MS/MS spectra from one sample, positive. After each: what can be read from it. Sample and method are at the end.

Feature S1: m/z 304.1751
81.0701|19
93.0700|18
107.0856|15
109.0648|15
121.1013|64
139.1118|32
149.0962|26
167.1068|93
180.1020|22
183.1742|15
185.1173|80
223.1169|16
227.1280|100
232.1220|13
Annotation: Likely formula C14H22O6 ([M+NH4]+, ion C14H26NO6+). Observed at 4.3 min.
Annotated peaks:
- 227.1280: C12H19O4+ loss of C2H7NO2
- 223.1169: C9H19O6+ loss of C5H7N
- 185.1173: C10H17O3+ loss of C4H9NO3
- 183.1742: C12H23O+ loss of C2H3NO5
- 167.1068: C10H15O2+ loss of C4H11NO4
- 149.0962: C10H13O+ loss of C4H13NO5
- 139.1118: C9H15O+ loss of C5H11NO5
- 121.1013: C9H13+ loss of C5H13NO6
- 109.0648: C7H9O+ loss of C7H17NO5
- 107.0856: C8H11+ loss of C6H15NO6
- 93.0700: C7H9+
- 81.0701: C6H9+

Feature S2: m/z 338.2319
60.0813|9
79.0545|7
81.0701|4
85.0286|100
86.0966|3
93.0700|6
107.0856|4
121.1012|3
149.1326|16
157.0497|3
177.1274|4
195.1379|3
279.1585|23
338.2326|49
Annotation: Fragments are those of a acylcarnitine. Mass fits CAR 12:3, C19H31NO4, as [M+H]+. The chain is known only by its carbons and double bonds. Observed at 4.4 min.
Annotated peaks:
- 338.2326: C19H32NO4+ precursor
- 279.1585: C16H23O4+ loss of C3H9N
- 149.1326: C11H17+ loss of C8H15NO4
- 93.0700: C7H9+
- 85.0286: C4H5O2+
- 81.0701: C6H9+
- 79.0545: C6H7+
- 60.0813: C3H10N+

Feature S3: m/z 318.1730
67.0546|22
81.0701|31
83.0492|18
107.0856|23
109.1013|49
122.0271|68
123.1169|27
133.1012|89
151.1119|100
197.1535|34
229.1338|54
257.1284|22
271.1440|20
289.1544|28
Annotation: Likely formula C15H27NO4S ([M+H]+, ion C15H28NO4S+). Observed at 4.3 min.
Annotated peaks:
- 197.1535: C12H21O2+ loss of C3H7NO2S
- 151.1119: C10H15O+ loss of C5H13NO3S
- 123.1169: C9H15+ loss of C6H13NO4S
- 122.0271: C3H8NO2S+ loss of C12H20O2
- 109.1013: C8H13+
- 107.0856: C8H11+
- 83.0492: C5H7O+
- 81.0701: C6H9+
- 67.0546: C5H7+

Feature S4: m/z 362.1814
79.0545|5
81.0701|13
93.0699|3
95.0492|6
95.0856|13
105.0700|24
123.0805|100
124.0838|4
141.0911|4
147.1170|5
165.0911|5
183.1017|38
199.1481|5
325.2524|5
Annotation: Likely formula C16H24O8 ([M+NH4]+, ion C16H28NO8+). Observed at 4.3 min.
Annotated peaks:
- 199.1481: C15H19+ loss of CH9NO8
- 183.1017: C10H15O3+ loss of C6H13NO5
- 165.0911: C10H13O2+ loss of C6H15NO6
- 147.1170: C11H15+
- 141.0911: C8H13O2+
- 123.0805: C8H11O+
- 105.0700: C8H9+
- 95.0856: C7H11+
- 95.0492: C6H7O+
- 81.0701: C6H9+
- 79.0545: C6H7+

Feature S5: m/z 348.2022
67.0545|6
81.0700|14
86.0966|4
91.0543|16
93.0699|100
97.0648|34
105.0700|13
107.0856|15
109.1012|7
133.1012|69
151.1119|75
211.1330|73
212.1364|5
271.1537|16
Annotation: Likely formula C16H26O7 ([M+NH4]+, ion C16H30NO7+). Observed at 4.2 min.
Annotated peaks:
- 271.1537: C14H23O5+ loss of C2H7NO2
- 211.1330: C12H19O3+ loss of C4H11NO4
- 151.1119: C10H15O+ loss of C6H15NO6
- 109.1012: C8H13+
- 107.0856: C8H11+
- 105.0700: C8H9+
- 97.0648: C6H9O+
- 93.0699: C7H9+
- 91.0543: C7H7+
- 81.0700: C6H9+
- 67.0545: C5H7+

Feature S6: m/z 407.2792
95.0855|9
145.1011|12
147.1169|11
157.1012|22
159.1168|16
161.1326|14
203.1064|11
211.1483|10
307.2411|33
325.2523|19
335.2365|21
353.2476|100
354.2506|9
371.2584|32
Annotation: Level 3: C24H38O5 | [M+H]+ | 3-alpha-7-beta-12-keto or isomer | CC(CCC(=O)O)C1CCC2C3C(O)CC4CC(O)CCC4(C)C3CC(=O)C12C. Observed at 4.0 min.
Annotated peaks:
- 371.2584: C24H35O3+ loss of 2 H2O
- 353.2476: C24H33O2+ loss of 3 H2O
- 335.2365: C24H31O+ loss of H8O4
- 325.2523: C23H33O+ loss of CH6O4
- 307.2411: C23H31+ loss of CH8O5
- 211.1483: C16H19+ loss of C8H20O5
- 161.1326: C12H17+
- 159.1168: C12H15+
- 157.1012: C12H13+
- 147.1169: C11H15+
- 145.1011: C11H13+
- 95.0855: C7H11+

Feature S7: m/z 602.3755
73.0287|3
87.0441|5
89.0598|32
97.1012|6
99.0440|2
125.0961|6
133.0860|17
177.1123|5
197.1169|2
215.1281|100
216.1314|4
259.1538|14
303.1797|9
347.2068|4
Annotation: Likely formula C27H52O13 ([M+NH4]+, ion C27H56NO13+). Observed at 4.1 min.
Annotated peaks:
- 303.1797: C15H27O6+
- 259.1538: C13H23O5+
- 215.1281: C11H19O4+
- 177.1123: C8H17O4+
- 125.0961: C8H13O+
- 97.1012: C7H13+
- 89.0598: C4H9O2+
- 87.0441: C4H7O2+
Structure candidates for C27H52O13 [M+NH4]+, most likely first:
- O=C(O)CCCCCCCC(=O)OCCOCCOCCOCCOCCOCCOCCOCCOCCO (in silico) 15%
- O=C(CCCCCCCC(=O)OCCOCCOCCOCCOCCO)OCCOCCOCCOCCO (in silico) 7%
- something else 78%

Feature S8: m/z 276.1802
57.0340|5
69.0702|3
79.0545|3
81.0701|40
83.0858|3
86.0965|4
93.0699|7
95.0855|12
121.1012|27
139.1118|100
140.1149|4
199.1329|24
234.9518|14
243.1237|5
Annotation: Likely formula C13H22O5 ([M+NH4]+, ion C13H26NO5+). Observed at 4.2 min.
Annotated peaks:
- 199.1329: C11H19O3+ loss of C2H7NO2
- 139.1118: C9H15O+ loss of C4H11NO4
- 121.1012: C9H13+ loss of C4H13NO5
- 95.0855: C7H11+ loss of C6H15NO5
- 93.0699: C7H9+ loss of C6H17NO5
- 81.0701: C6H9+ loss of C7H17NO5
- 57.0340: C3H5O+
Structure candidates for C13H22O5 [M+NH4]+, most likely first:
- (6-acetyloxy-3,4,5-trimethyloxan-2-yl)methyl acetate, CC(=O)OCC1OC(OC(C)=O)C(C)C(C)C1C 7%
- (5-acetyloxy-3,4,6-trimethyloxan-2-yl)methyl acetate, CC(=O)OCC1OC(C)C(OC(C)=O)C(C)C1C 3%
- something else 90%

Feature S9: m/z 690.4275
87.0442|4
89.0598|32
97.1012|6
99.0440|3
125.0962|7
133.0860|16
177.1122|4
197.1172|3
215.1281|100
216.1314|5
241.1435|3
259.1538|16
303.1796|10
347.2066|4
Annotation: Likely formula C31H60O15 ([M+NH4]+, ion C31H64NO15+). Observed at 4.2 min.
Annotated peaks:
- 347.2066: C17H31O7+
- 303.1796: C15H27O6+
- 259.1538: C13H23O5+
- 215.1281: C11H19O4+
- 125.0962: C8H13O+
- 97.1012: C7H13+
- 89.0598: C4H9O2+
Structure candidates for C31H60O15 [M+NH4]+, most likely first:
- O=C(O)CCCCCCCC(=O)OCCOCCOCCOCCOCCOCCOCCOCCOCCOCCOCCO (in silico) 20%
- something else 80%

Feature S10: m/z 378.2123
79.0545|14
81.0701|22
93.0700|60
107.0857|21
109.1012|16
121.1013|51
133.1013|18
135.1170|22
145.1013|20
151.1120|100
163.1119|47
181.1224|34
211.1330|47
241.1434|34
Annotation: Likely formula C17H28O8 ([M+NH4]+, ion C17H32NO8+). Observed at 4.4 min.
Annotated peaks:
- 241.1434: C13H21O4+ loss of C4H11NO4
- 211.1330: C12H19O3+ loss of C5H13NO5
- 181.1224: C11H17O2+ loss of C6H15NO6
- 163.1119: C11H15O+
- 151.1120: C10H15O+
- 145.1013: C11H13+
- 135.1170: C10H15+
- 121.1013: C9H13+
- 109.1012: C8H13+
- 107.0857: C8H11+
- 93.0700: C7H9+
- 81.0701: C6H9+
- 79.0545: C6H7+

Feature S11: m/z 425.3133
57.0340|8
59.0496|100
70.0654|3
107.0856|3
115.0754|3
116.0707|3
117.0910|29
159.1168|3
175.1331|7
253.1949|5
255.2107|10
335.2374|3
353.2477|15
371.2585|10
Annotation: Tentative: PPG (7) (C21H44O8, [M+H]+), CC(O)COC(C)COC(C)COC(C)COC(C)COC(C)COC(C)CO, or a close isomer. Observed at 4.2 min.
Annotated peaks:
- 175.1331: C9H19O3+
- 117.0910: C6H13O2+
- 115.0754: C6H11O2+
- 59.0496: C3H7O+
- 57.0340: C3H5O+

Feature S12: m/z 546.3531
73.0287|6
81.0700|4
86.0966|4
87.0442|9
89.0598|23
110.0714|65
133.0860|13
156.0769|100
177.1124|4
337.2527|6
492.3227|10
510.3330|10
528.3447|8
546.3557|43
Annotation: [M+H]+ of C30H47N3O6. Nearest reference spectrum His-CA, CC(CCC(=O)NC(Cc1c[nH]cn1)C(=O)O)C1CCC2C3C(O)CC4CC(O)CCC4(C)C3CC(O)C12C; the fit is partial, so an isomer is as likely. Alternative with the same formula: His-bMCA (CC(CCC(=O)NC(Cc1c[nH]cn1)C(=O)O)C1CCC2C3C(O)C(O)C4CC(O)CCC4(C)C3CCC12C). Observed at 4.1 min.
Annotated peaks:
- 546.3557: C30H48N3O6+ precursor
- 528.3447: C30H46N3O5+ loss of H2O
- 510.3330: C30H44N3O4+ loss of 2 H2O
- 492.3227: C30H42N3O3+ loss of 3 H2O
- 337.2527: C24H33O+
- 156.0769: C6H10N3O2+
- 110.0714: C5H8N3+

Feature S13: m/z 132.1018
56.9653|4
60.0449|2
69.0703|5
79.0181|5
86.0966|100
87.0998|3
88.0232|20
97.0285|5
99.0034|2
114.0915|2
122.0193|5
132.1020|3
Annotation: Likely formula C6H13NO2 ([M+H]+, ion C6H14NO2+). Class: Carboxylic acids and derivatives. Observed at 4.4 min.
Annotated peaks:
- 132.1020: C6H14NO2+ precursor
- 86.0966: C5H12N+ loss of CH2O2
- 69.0703: C5H9+ loss of CH5NO2
Structure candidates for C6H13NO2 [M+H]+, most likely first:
- Leucine, CC(C)CC(N)C(=O)O 25%
- Isoleucine, CCC(C)C(N)C(=O)O 8%
- Norleucine, CCCCC(N)C(=O)O 3%
- something else 64%

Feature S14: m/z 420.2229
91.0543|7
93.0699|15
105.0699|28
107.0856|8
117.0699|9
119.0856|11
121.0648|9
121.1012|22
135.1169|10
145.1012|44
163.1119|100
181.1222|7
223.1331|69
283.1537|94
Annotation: Likely formula C19H30O9 ([M+NH4]+, ion C19H34NO9+). Observed at 4.3 min.
Annotated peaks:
- 283.1537: C15H23O5+ loss of C4H11NO4
- 223.1331: C13H19O3+ loss of C6H15NO6
- 181.1222: C11H17O2+
- 163.1119: C11H15O+
- 145.1012: C11H13+
- 135.1169: C10H15+
- 121.1012: C9H13+
- 121.0648: C8H9O+
- 119.0856: C9H11+
- 117.0699: C9H9+
- 107.0856: C8H11+
- 105.0699: C8H9+
- 93.0699: C7H9+
- 91.0543: C7H7+
Structure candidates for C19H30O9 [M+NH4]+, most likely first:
- CC(=O)OCC(OC(C)=O)C(OC(C)=O)C1OC(C)(C)CC(OC(C)=O)C1C 7%
- CCC(OC(C)=O)C(C)C1OC(OC(C)=O)(C(=O)OC)CC(OC(C)=O)C1C 3%
- something else 90%

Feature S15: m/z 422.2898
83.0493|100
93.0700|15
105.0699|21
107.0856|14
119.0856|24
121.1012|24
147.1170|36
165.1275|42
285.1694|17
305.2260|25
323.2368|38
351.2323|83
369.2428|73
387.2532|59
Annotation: Composition C24H40NO5+; not identified further. Observed at 4.4 min.
Annotated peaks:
- 387.2532: C24H35O4+ loss of H2O + NH3
- 369.2428: C24H33O3+ loss of 2 H2O + NH3
- 351.2323: C24H31O2+ loss of H9NO3
- 323.2368: C23H31O+ loss of CH9NO4
- 305.2260: C23H29+ loss of CH11NO5
- 285.1694: C15H25O5+ loss of C9H15N
- 165.1275: C11H17O+
- 147.1170: C11H15+
- 121.1012: C9H13+
- 119.0856: C9H11+
- 107.0856: C8H11+
- 105.0699: C8H9+
- 93.0700: C7H9+
- 83.0493: C5H7O+

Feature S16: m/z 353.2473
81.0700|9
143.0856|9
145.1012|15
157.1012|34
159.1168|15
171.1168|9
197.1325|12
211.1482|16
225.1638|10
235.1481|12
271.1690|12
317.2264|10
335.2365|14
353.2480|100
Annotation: Formula only (level 4): ion C24H33O2+; adduct uncertain. Observed at 4.0 min.
Annotated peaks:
- 353.2480: C24H33O2+ precursor
- 335.2365: C24H31O+ loss of H2O
- 317.2264: C24H29+ loss of 2 H2O
- 271.1690: C18H23O2+ loss of C6H10
- 235.1481: C18H19+ loss of C6H14O2
- 225.1638: C17H21+ loss of C7H12O2
- 211.1482: C16H19+ loss of C8H14O2
- 197.1325: C15H17+ loss of C9H16O2
- 171.1168: C13H15+ loss of C11H18O2
- 159.1168: C12H15+ loss of C12H18O2
- 157.1012: C12H13+ loss of C12H20O2
- 145.1012: C11H13+
- 143.0856: C11H11+
- 81.0700: C6H9+

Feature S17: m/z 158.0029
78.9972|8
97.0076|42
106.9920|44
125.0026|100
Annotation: Not annotated. Observed at 4.3 min.

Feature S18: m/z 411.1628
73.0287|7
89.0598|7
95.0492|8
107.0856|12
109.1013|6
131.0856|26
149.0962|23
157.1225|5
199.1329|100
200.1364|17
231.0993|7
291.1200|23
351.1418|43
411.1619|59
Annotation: Likely formula C18H28O9 ([M+Na]+, ion C18H28NaO9+). Observed at 4.1 min.
Annotated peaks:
- 411.1619: C18H28NaO9+ precursor
- 351.1418: C16H24NaO7+ loss of C2H4O2
- 291.1200: C14H20NaO5+ loss of C4H8O4
- 231.0993: C12H16NaO3+ loss of C6H12O6
- 199.1329: C11H19O3+
- 157.1225: C9H17O2+
- 149.0962: C10H13O+
- 131.0856: C10H11+
- 109.1013: C8H13+
- 107.0856: C8H11+
- 95.0492: C6H7O+
- 89.0598: C4H9O2+
- 73.0287: C3H5O2+
Structure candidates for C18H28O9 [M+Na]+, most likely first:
- CC(=O)OCC(OC(C)=O)C1(C)CCC(C(C)(COC(C)=O)OC(C)=O)O1 9%
- CC(=O)OCC(C)C(OC(C)=O)C1OC(OC(C)=O)CC(OC(C)=O)C1C 3%
- something else 88%

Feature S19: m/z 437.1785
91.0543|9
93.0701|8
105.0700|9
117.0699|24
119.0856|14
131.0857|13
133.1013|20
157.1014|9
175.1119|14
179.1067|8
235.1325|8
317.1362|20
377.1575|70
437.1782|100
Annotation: Likely formula C20H30O9 ([M+Na]+, ion C20H30NaO9+). Observed at 4.4 min.
Annotated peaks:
- 437.1782: C20H30NaO9+ precursor
- 377.1575: C18H26NaO7+ loss of C2H4O2
- 317.1362: C16H22NaO5+ loss of C4H8O4
- 235.1325: C14H19O3+
- 179.1067: C11H15O2+
- 175.1119: C12H15O+
- 157.1014: C12H13+
- 131.0857: C10H11+
- 119.0856: C9H11+
- 117.0699: C9H9+
- 105.0700: C8H9+
- 93.0701: C7H9+
- 91.0543: C7H7+

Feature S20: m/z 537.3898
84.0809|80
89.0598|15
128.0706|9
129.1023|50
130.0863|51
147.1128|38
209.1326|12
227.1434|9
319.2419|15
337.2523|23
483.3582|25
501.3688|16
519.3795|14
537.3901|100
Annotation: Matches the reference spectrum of Lys-CA. Formula C30H52N2O6, ion [M+H]+, structure CC(CCC(=O)NC(CCCCN)C(=O)O)C1CCC2C3C(O)CC4CC(O)CCC4(C)C3CC(O)C12C. Stereochemistry is not determined. Observed at 4.2 min.
Annotated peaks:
- 537.3901: C30H53N2O6+ precursor
- 519.3795: C30H51N2O5+ loss of H2O
- 501.3688: C30H49N2O4+ loss of 2 H2O
- 483.3582: C30H47N2O3+ loss of 3 H2O
- 227.1434: C16H19O+
- 209.1326: C16H17+
- 147.1128: C6H15N2O2+ (piece *NC(CCCCN)C(=O)O)
- 130.0863: C6H12NO2+ (piece *C(CCCCN)C(=O)O)
- 129.1023: C6H13N2O+
- 128.0706: C6H10NO2+
- 84.0809: C5H10N+

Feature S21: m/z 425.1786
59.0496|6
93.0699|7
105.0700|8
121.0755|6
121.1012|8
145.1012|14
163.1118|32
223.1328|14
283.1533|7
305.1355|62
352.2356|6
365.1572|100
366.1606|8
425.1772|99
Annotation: Likely formula C19H30O9 ([M+Na]+, ion C19H30NaO9+). Observed at 4.3 min.
Annotated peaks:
- 425.1772: C19H30NaO9+ precursor
- 365.1572: C17H26NaO7+ loss of C2H4O2
- 305.1355: C15H22NaO5+ loss of C4H8O4
- 223.1328: C13H19O3+
- 163.1118: C11H15O+
- 145.1012: C11H13+
- 121.1012: C9H13+
- 105.0700: C8H9+
- 93.0699: C7H9+
- 59.0496: C3H7O+
Structure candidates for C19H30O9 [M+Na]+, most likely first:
- CCC(OC(C)=O)C(C)C1OC(OC(C)=O)(C(=O)OC)CC(OC(C)=O)C1C 7%
- CC(=O)OCC(OC(C)=O)C(OC(C)=O)C1OC(C)(C)CC(OC(C)=O)C1C 5%
- CCC(OC(C)=O)C(OC(C)=O)C1OC(C)(C(=O)OC)CC(OC(C)=O)C1C 4%
- CCC(OC(C)=O)C(OC(C)=O)C1OC(OC(C)=O)(C(=O)OC)CC(C)C1C 4%
- something else 80%

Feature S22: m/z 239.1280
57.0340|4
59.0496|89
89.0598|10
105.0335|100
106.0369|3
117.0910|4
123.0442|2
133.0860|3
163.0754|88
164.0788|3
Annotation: Likely formula C13H18O4 ([M+H]+, ion C13H19O4+). Observed at 4.3 min.
Annotated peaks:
- 163.0754: C10H11O2+ loss of C3H8O2
- 105.0335: C7H5O+ loss of C6H14O3
- 89.0598: C4H9O2+ loss of C9H10O2
- 59.0496: C3H7O+ loss of C10H12O3
- 57.0340: C3H5O+ loss of C10H14O3
Structure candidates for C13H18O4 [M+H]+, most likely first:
- 2-[2-(2-methoxyethoxy)ethoxy]-1-phenylethanone, COCCOCCOCC(=O)c1ccccc1 14%
- 1-(2-hydroxypropoxy)propan-2-yl benzoate, CC(O)COCC(C)OC(=O)c1ccccc1 9%
- something else 77%

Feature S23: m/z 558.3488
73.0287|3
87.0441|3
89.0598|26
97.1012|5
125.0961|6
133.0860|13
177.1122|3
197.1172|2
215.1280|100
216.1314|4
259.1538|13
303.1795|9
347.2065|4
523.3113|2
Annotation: Likely formula C25H48O12 ([M+NH4]+, ion C25H52NO12+). Observed at 4.0 min.
Annotated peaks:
- 303.1795: C15H27O6+
- 259.1538: C13H23O5+
- 215.1280: C11H19O4+
- 125.0961: C8H13O+
- 97.1012: C7H13+
- 89.0598: C4H9O2+
Structure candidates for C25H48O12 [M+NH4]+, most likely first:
- O=C(O)CCCCCCCC(=O)OCCOCCOCCOCCOCCOCCOCCOCCO (in silico) 13%
- O=C(CCCCCCCC(=O)OCCOCCOCCOCCO)OCCOCCOCCOCCO (in silico) 9%
- something else 78%

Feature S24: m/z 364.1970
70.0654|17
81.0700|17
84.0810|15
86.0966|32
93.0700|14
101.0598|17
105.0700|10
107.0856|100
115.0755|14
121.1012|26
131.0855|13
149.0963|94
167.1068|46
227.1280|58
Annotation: Composition C16H30NO8+; not identified further. Class: Carboxylic acids and derivatives. Observed at 4.2 min.
Annotated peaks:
- 227.1280: C12H19O4+ loss of C4H11NO4
- 167.1068: C10H15O2+ loss of C6H15NO6
- 149.0963: C10H13O+
- 131.0855: C10H11+
- 121.1012: C9H13+
- 115.0755: C6H11O2+
- 107.0856: C8H11+
- 105.0700: C8H9+
- 101.0598: C5H9O2+
- 93.0700: C7H9+
- 81.0700: C6H9+

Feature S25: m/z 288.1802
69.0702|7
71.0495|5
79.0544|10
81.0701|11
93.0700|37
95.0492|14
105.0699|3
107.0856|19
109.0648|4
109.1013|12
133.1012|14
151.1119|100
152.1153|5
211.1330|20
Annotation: Likely formula C14H22O5 ([M+NH4]+, ion C14H26NO5+). Observed at 4.4 min.
Annotated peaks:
- 211.1330: C12H19O3+ loss of C2H7NO2
- 151.1119: C10H15O+ loss of C4H11NO4
- 109.1013: C8H13+ loss of C6H13NO5
- 107.0856: C8H11+ loss of C6H15NO5
- 95.0492: C6H7O+ loss of C8H19NO4
- 93.0700: C7H9+ loss of C7H17NO5
- 81.0701: C6H9+
- 79.0544: C6H7+
- 71.0495: C4H7O+
- 69.0702: C5H9+

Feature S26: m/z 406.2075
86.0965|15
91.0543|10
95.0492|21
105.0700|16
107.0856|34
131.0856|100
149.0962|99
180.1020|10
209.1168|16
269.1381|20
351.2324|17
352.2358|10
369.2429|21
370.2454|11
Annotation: Likely formula C18H28O9 ([M+NH4]+, ion C18H32NO9+). Observed at 4.1 min.
Annotated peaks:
- 269.1381: C14H21O5+ loss of C4H11NO4
- 209.1168: C12H17O3+ loss of C6H15NO6
- 180.1020: C10H14NO2+
- 149.0962: C10H13O+
- 131.0856: C10H11+
- 107.0856: C8H11+
- 105.0700: C8H9+
- 95.0492: C6H7O+
- 91.0543: C7H7+

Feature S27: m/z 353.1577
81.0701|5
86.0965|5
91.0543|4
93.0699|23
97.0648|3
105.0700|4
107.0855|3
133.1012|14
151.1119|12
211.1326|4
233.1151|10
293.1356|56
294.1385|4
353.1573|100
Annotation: Likely formula C16H26O7 ([M+Na]+, ion C16H26NaO7+). Observed at 4.2 min.
Annotated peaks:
- 353.1573: C16H26NaO7+ precursor
- 293.1356: C14H22NaO5+ loss of C2H4O2
- 233.1151: C12H18NaO3+ loss of C4H8O4
- 211.1326: C12H19O3+ loss of C4H7NaO4
- 151.1119: C10H15O+
- 107.0855: C8H11+
- 105.0700: C8H9+
- 97.0648: C6H9O+
- 93.0699: C7H9+
- 91.0543: C7H7+
- 81.0701: C6H9+

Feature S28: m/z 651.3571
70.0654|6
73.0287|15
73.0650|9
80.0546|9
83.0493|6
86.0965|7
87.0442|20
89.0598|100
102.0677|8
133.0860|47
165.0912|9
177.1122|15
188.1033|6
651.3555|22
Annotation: Likely formula C29H56O14 ([M+Na]+, ion C29H56NaO14+). This ion alone may not settle the call. Observed at 4.2 min.
Annotated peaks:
- 651.3555: C29H56NaO14+ precursor
- 177.1122: C8H17O4+
- 165.0912: C10H13O2+
- 89.0598: C4H9O2+
- 87.0442: C4H7O2+
- 83.0493: C5H7O+
- 73.0650: C4H9O+
- 73.0287: C3H5O2+

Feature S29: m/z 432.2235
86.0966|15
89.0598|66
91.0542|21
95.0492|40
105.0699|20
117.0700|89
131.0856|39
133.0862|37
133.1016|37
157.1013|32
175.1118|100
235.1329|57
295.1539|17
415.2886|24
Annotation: Likely formula C20H30O9 ([M+NH4]+, ion C20H34NO9+). Observed at 4.4 min.
Annotated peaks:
- 295.1539: C16H23O5+ loss of C4H11NO4
- 235.1329: C14H19O3+ loss of C6H15NO6
- 175.1118: C12H15O+
- 157.1013: C12H13+
- 131.0856: C10H11+
- 117.0700: C9H9+
- 105.0699: C8H9+
- 95.0492: C6H7O+
- 91.0542: C7H7+
- 89.0598: C4H9O2+

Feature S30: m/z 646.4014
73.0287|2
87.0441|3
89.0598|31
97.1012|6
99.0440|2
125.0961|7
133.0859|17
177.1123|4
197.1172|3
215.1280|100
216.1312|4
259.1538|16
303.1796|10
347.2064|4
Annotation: Likely formula C29H56O14 ([M+NH4]+, ion C29H60NO14+). Observed at 4.1 min.
Annotated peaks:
- 303.1796: C15H27O6+
- 259.1538: C13H23O5+
- 215.1280: C11H19O4+
- 177.1123: C8H17O4+
- 125.0961: C8H13O+
- 97.1012: C7H13+
- 89.0598: C4H9O2+
Structure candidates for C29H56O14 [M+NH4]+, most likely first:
- O=C(O)CCCCCCCC(=O)OCCOCCOCCOCCOCCOCCOCCOCCOCCOCCO (in silico) 16%
- something else 84%

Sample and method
Organism or sample type: Homo sapiens
Instrument: Q Exactive
Study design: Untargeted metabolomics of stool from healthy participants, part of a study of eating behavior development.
Extract: ethanol-water (9:1)
Material: stool
Clinical group: healthy
Method: C18 RP-UHPLC, Q Exactive, positive mode
Study: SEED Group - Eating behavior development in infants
Keywords: Metabolomics
